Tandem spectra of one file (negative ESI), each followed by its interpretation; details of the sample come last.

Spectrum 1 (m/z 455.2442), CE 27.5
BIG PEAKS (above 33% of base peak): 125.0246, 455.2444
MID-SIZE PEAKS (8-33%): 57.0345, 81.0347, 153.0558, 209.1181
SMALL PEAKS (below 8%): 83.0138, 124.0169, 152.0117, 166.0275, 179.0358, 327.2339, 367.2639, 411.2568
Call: C27H35O6-; most likely C27H36O6 as [M-H]-. No structure assigned. (p = 0.97).
Ranked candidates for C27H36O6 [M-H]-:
  O=C(O)CCCC=CCC=CCC=CCC=CCCCCCC(=O)c1c(O)cc(O)cc1O (in silico), p=0.12
  not listed, p=0.88
Annotated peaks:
  m/z 57.0345 C3H5O-
  m/z 81.0347 C5H5O-
  m/z 83.0138 C4H3O2-
  m/z 125.0246 C6H5O3-
  m/z 153.0558 C8H9O3-
  m/z 179.0358 C9H7O4-
  m/z 209.1181 C12H17O3-
  m/z 327.2339 C22H31O2- loss of C5H4O4
  m/z 367.2639 C25H35O2- loss of C2O4
  m/z 455.2444 C27H35O6- precursor

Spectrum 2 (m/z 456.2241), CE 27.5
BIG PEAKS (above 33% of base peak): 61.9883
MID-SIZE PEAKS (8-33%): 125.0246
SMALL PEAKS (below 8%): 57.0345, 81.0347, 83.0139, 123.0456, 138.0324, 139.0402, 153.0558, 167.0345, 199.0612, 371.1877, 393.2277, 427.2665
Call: Ion formula probably C22H34NO9-. (p = 0.54).
Annotated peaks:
  m/z 83.0139 C4H3O2-
  m/z 125.0246 C6H5O3-
  m/z 153.0558 C8H9O3-

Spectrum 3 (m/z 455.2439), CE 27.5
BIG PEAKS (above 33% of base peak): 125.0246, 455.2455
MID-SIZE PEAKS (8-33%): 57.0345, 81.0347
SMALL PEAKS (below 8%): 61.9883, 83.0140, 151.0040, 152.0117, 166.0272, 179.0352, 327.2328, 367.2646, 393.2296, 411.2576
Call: C27H35O6-; most likely C27H36O6 as [M-H]-. No structure assigned. (p = 0.98).
Ranked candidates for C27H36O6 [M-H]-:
  O=C(O)CCCC=CCC=CCC=CCC=CCCCCCC(=O)c1c(O)cc(O)cc1O (in silico), p=0.12
  not listed, p=0.88
Annotated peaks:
  m/z 57.0345 C3H5O-
  m/z 81.0347 C5H5O-
  m/z 83.0140 C4H3O2-
  m/z 125.0246 C6H5O3-
  m/z 179.0352 C9H7O4-
  m/z 327.2328 C22H31O2- loss of C5H4O4
  m/z 367.2646 C25H35O2- loss of C2O4
  m/z 455.2455 C27H35O6- precursor

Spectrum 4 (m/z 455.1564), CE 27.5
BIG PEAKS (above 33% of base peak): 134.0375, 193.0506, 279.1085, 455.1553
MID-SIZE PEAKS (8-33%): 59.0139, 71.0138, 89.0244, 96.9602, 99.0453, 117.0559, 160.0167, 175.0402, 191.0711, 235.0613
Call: Ion formula C21H27O11-; adduct and structure open. (p = 1.00).
Annotated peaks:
  m/z 59.0139 C2H3O2-
  m/z 71.0138 C3H3O2-
  m/z 89.0244 C3H5O3-
  m/z 99.0453 C5H7O2-
  m/z 117.0559 C5H9O3-
  m/z 134.0375 C8H6O2-•
  m/z 175.0402 C10H7O3-
  m/z 191.0711 C11H11O3-
  m/z 193.0506 C10H9O4-
  m/z 235.0613 C12H11O5-
  m/z 279.1085 C11H19O8- loss of C10H8O3
  m/z 455.1553 C21H27O11- precursor

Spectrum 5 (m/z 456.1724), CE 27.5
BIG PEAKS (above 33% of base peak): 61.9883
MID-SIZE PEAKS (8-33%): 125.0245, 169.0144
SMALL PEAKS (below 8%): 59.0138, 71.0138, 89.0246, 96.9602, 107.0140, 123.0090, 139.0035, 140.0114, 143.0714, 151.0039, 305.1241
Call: The ion is best explained as C17H30NO13-.
Annotated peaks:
  m/z 125.0245 C6H5O3-
  m/z 169.0144 C7H5O5-

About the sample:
Organism listed for the study: Syzygium hancei
MS platform: Q Exactive
Data set: Reference metabolome of Syzygium hancei, several tissues, redundant spectra removed
